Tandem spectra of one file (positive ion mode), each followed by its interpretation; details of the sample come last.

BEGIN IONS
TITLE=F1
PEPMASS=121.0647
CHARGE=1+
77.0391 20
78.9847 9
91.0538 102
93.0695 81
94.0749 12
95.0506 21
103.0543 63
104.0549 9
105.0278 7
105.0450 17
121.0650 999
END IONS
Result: Ion formula C8H9O+; adduct and structure open. Retention time: 0.5 min.
Fragment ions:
- 121.0650 = precursor
- 103.0543 = C8H7+ (loss of H2O)
- 93.0695 = C7H9+ (loss of CO)
- 91.0538 = C7H7+ (loss of CH2O)
- 77.0391 = C6H5+ (loss of C2H4O)

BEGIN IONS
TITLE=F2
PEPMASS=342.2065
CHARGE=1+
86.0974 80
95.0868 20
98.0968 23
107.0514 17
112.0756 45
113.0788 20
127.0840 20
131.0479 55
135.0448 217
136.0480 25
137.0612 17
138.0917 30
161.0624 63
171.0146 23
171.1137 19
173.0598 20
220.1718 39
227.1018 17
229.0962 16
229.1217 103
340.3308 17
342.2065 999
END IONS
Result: Ion formula C21H28NO3+; adduct and structure open. Retention time: 6.1 min.
Fragment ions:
- 342.2065 = precursor
- 229.1217 = C15H17O2+ (loss of C6H11NO)
- 173.0598 = C11H9O2+ (loss of C10H19NO)
- 138.0917 = C8H12NO+
- 135.0448 = C8H7O2+
- 112.0756 = C6H10NO+
- 98.0968 = C6H12N+
- 86.0974 = C5H12N+

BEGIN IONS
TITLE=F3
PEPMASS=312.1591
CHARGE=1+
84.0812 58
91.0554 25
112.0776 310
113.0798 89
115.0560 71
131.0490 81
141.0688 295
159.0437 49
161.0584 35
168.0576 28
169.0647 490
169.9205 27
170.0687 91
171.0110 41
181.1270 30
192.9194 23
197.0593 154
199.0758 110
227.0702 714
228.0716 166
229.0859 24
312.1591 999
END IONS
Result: Ion formula C19H22NO3+; adduct and structure open. Likely class: Benzodioxoles. Retention time: 5.5 min.
Fragment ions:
- 312.1591 = precursor
- 227.0702 = C14H11O3+ (loss of C5H11N)
- 199.0758 = C13H11O2+ (loss of C6H11NO)
- 197.0593 = C13H9O2+ (loss of C6H13NO)
- 169.0647 = C12H9O+ (loss of C7H13NO2)
- 159.0437 = C10H7O2+ (loss of C9H15NO)
- 131.0490 = C9H7O+ (loss of C10H15NO2)
- 84.0812 = C5H10N+

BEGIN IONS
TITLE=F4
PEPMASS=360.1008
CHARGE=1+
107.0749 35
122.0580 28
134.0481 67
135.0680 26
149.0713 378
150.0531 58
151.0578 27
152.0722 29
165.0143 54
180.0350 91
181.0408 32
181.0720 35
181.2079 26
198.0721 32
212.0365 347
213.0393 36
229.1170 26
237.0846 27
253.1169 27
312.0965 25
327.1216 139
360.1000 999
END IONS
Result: Formula C17H17N3O4S, ion [M+H]+. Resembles Omeprazole sulfide 5-carboxylic acid (COc1ccc2[nH]c(SCc3ncc(C(=O)O)c(OC)c3C)nc2c1) but not peak for peak; possibly an isomer. Retention time: 2.9 min.
Fragment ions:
- 360.1000 = precursor
- 327.1216 = C17H17N3O4+•
- 180.0350 = C8H8N2OS+•
- 149.0713 = C8H9N2O+
- 134.0481 = C7H6N2O+•

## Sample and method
Species: Homo sapiens
Instrument: maXis impact HD
Preparation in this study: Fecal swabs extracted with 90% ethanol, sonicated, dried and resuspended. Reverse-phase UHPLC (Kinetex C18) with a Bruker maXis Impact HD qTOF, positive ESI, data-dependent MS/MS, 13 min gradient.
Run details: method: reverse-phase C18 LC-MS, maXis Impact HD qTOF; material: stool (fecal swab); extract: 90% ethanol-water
Data set: American Gut Phase 1 - Metabolomics
